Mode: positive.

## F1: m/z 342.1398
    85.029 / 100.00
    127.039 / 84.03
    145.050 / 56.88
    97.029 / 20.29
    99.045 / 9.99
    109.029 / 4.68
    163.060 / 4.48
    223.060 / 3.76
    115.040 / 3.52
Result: Likely formula C12H20O10 ([M+NH4]+, ion C12H24NO10+). Eluted at 38 s.
Candidates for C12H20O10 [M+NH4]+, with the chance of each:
  bis-fructose 2',1:2,1'-dianhydride, OCC1OC2(COC3(CO2)OC(CO)C(O)C3O)C(O)C1O 0.11
  OCC1OC(O)C(O)C(O)C1OC1OC2COC(C2O)C1O 0.10
  OCC1OC2OCC3(OCC(O)C(O)C3O)OC2C(O)C1O 0.10
  OCC1OC2OC3C(OC(CO)C(O)C3O)OC2C(O)C1O 0.10
  OCC1OC2OCC3(OC(CO)C(O)C3O)OC2C(O)C1O 0.09
  not listed 0.50

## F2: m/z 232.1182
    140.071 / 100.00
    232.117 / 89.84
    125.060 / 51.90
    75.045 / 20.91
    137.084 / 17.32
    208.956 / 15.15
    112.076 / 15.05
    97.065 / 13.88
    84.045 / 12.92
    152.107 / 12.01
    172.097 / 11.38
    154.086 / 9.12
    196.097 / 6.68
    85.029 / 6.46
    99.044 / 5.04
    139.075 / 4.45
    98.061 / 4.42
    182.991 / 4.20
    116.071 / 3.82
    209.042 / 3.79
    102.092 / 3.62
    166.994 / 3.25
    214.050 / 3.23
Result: Ion formula C10H18NO5+; adduct and structure open. Eluted at 66 s.

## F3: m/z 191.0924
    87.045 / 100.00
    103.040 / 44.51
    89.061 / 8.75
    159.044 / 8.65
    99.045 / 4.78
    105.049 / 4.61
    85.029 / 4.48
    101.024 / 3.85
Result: Ion formula C8H15O5+; adduct and structure open. Eluted at 70 s.
Candidates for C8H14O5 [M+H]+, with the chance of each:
  2-(1,3-dioxolan-2-ylmethoxymethyl)-1,3-dioxolane, C1COC(COCC2OCCO2)O1 0.31
  2-[2-[2-(2-hydroxyethoxy)ethenoxy]ethenoxy]ethanol, OCCOC=COC=COCCO 0.04
  not listed 0.65

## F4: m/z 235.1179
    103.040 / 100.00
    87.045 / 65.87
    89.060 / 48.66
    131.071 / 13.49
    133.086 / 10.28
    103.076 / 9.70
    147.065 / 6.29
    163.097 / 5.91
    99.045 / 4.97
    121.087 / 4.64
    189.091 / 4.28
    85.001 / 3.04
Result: Likely formula C10H18O6 ([M+H]+, ion C10H19O6+). Eluted at 124 s.
Candidates, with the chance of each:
  O=C1COCCOCCOCCOCCO1 as [M+H]+ (in silico) 0.12
  O=C(CO)OCCOCCOCCOCCO as [M+H-H2O]+ 0.05
  not listed 0.83

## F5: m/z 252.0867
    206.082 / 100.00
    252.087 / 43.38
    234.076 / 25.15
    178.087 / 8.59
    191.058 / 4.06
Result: Likely formula C12H13NO5 ([M+H]+, ion C12H14NO5+). Eluted at 149 s.

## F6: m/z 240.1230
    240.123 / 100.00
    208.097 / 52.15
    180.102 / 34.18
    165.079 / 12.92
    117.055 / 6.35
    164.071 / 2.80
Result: Likely formula C12H17NO4 ([M+H]+, ion C12H18NO4+). Eluted at 160 s.

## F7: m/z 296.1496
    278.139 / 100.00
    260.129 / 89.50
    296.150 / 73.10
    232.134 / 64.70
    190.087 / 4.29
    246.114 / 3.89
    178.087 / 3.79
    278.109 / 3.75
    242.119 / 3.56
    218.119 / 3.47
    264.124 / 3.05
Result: Likely formula C15H21NO5 ([M+H]+, ion C15H22NO5+). Eluted at 161 s.

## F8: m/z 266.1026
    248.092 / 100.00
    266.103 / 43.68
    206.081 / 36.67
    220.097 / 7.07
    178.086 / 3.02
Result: Likely formula C13H15NO5 ([M+H]+, ion C13H16NO5+). Eluted at 163 s.

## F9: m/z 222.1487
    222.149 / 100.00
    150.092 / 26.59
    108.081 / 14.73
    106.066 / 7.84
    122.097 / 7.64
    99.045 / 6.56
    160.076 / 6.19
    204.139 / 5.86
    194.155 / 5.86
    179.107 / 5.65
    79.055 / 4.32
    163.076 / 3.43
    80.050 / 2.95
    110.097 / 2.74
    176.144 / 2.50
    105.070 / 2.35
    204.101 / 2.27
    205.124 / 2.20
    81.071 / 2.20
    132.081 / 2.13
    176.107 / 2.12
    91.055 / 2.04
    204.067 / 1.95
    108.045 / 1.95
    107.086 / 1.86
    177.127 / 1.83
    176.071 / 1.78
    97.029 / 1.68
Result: Ion formula C13H20NO2+; adduct and structure open. Eluted at 166 s.

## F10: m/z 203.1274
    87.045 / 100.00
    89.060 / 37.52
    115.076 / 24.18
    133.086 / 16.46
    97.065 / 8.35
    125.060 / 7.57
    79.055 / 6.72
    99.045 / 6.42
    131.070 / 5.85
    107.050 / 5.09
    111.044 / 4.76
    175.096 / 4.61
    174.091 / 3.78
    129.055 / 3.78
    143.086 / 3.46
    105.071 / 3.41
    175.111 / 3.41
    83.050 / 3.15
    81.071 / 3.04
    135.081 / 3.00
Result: Ion formula C10H19O4+; adduct and structure open. Eluted at 168 s.

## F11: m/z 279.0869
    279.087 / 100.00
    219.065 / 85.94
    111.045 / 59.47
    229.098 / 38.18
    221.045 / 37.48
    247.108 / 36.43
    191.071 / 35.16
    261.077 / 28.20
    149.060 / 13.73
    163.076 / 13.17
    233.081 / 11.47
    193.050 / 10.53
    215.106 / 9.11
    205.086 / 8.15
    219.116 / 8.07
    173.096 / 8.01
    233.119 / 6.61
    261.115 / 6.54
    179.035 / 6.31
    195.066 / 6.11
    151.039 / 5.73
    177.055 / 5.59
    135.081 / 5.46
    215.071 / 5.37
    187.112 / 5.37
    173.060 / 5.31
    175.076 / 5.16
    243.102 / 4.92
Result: Ion formula C14H15O6+; adduct and structure open. Eluted at 172 s.

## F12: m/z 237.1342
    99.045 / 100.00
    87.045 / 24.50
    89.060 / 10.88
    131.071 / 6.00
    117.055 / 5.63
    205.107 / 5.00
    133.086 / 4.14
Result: Likely formula C10H20O6 ([M+H]+, ion C10H21O6+). Eluted at 173 s.
Candidates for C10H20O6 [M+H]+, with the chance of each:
  methyl 3-[2-[2-(2-hydroxyethoxy)ethoxy]ethoxy]propanoate, COC(=O)CCOCCOCCOCCO 0.07
  COCCOC(=O)CCOCCOCCO (in silico) 0.04
  not listed 0.89

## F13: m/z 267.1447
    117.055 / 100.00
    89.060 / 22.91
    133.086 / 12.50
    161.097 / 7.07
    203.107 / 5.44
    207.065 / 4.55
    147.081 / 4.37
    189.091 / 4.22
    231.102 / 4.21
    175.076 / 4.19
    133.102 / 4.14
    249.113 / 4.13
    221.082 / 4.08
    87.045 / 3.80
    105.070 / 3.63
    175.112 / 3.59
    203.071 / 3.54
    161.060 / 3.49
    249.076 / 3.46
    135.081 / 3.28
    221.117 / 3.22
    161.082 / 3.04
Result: Likely formula C11H22O7 ([M+H]+, ion C11H23O7+). Eluted at 173 s.
Candidates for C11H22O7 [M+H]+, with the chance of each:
  COC(=O)COCCOCCOCCOCCO 0.06
  CC(O)C(=O)OCCOCCOCCOCCO (in silico) 0.04
  not listed 0.90

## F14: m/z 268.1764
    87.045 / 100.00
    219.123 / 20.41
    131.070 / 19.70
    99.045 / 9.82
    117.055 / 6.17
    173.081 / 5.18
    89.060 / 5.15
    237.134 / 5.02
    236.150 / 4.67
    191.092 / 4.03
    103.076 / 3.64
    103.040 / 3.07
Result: Likely formula C11H22O6 ([M+NH4]+, ion C11H26NO6+). Eluted at 177 s.
Candidates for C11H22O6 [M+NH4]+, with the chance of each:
  methyl 3-[2-[2-(2-methoxyethoxy)ethoxy]ethoxy]propanoate, COCCOCCOCCOCCC(=O)OC 0.12
  not listed 0.88

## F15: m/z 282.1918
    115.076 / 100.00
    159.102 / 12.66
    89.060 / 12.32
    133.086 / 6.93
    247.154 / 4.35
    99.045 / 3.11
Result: Likely formula C12H24O6 ([M+NH4]+, ion C12H28NO6+). Eluted at 181 s.
Candidates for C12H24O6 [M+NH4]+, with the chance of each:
  2-[2-[2-(2-hydroxyethoxy)ethoxy]ethoxy]ethyl butanoate, CCCC(=O)OCCOCCOCCOCCO 0.26
  CC(=O)CCOCCOCCOCCOCCO 0.13
  CC(C)C(=O)OCCOCCOCCOCCO 0.13
  not listed 0.48

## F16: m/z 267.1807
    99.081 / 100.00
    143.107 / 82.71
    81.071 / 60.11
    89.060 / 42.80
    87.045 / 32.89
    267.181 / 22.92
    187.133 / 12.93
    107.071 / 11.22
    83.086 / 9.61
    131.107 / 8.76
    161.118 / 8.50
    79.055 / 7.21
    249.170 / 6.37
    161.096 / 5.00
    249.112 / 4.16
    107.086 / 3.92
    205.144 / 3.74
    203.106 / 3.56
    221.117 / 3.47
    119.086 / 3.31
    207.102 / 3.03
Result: Likely formula C12H26O6 ([M+H]+, ion C12H27O6+). Class: Organooxygen compounds. Eluted at 182 s.

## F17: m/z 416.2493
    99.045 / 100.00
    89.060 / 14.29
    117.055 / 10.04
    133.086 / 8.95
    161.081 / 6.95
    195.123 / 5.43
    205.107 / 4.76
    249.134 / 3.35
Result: Likely formula C17H34O10 ([M+NH4]+, ion C17H38NO10+). Eluted at 184 s.
Candidates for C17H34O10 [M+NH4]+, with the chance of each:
  O=C(O)CCOCCOCCOCCOCCOCCOCCOCCO 0.26
  O=C(CCOCCOCCOCCOCCOCCOCCO)OCCO (in silico) 0.05
  O=C(CCOCCOCCOCCOCCO)OCCOCCOCCO (in silico) 0.03
  not listed 0.66

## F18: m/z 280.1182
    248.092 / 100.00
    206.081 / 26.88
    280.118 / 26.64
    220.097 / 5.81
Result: Ion formula C14H18NO5+; adduct and structure open. Eluted at 185 s.

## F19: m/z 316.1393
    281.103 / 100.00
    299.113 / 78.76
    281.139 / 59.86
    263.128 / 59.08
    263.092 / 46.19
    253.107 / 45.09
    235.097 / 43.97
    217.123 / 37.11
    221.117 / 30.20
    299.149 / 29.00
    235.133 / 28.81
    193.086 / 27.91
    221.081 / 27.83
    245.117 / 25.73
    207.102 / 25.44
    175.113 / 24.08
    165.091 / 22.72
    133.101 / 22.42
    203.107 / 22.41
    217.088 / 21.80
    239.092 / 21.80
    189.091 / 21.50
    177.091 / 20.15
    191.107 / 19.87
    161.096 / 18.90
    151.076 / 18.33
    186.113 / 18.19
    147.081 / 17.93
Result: Likely formula C14H18O7 ([M+NH4]+, ion C14H22NO7+). Eluted at 187 s.

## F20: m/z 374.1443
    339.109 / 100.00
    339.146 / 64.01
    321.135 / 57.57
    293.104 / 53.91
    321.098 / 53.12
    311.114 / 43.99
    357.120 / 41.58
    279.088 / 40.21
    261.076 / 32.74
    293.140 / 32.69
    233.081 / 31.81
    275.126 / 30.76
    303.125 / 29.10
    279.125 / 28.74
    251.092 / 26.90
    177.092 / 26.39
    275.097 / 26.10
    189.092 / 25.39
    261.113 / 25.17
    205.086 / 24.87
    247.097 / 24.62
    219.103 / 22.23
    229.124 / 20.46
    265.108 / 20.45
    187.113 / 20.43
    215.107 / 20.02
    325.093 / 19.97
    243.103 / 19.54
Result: Likely formula C16H20O9 ([M+NH4]+, ion C16H24NO9+). Eluted at 188 s.

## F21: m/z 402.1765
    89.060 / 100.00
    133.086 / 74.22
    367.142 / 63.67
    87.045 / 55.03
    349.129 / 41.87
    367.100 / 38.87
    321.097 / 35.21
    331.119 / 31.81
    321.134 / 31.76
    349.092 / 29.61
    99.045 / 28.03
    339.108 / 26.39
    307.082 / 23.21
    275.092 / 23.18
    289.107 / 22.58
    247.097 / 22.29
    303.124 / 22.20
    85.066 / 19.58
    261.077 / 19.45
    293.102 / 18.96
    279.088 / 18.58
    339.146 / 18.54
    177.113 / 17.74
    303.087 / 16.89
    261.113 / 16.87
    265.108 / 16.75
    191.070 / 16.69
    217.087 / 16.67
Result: Likely formula C18H24O9 ([M+NH4]+, ion C18H28NO9+). Eluted at 188 s.

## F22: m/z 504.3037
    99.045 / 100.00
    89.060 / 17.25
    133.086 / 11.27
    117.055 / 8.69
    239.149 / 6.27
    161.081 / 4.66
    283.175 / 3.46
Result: Likely formula C21H42O12 ([M+NH4]+, ion C21H46NO12+). Eluted at 192 s.
Candidates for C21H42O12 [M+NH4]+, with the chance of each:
  O=C(O)CCOCCOCCOCCOCCOCCOCCOCCOCCOCCO 0.26
  O=C(CCOCCOCCOCCOCCOCCOCCOCCOCCO)OCCO (in silico) 0.07
  not listed 0.67

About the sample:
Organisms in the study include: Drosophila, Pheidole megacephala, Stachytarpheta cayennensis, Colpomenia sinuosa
Instrument: Q Exactive
Sample: latitude and longitude as deposited: 21.59 N, 157.96 W; material: seawater dissolved organic matter; method: C18 reverse phase, positive mode, Q Exactive; extract: methanol (100%)
Study: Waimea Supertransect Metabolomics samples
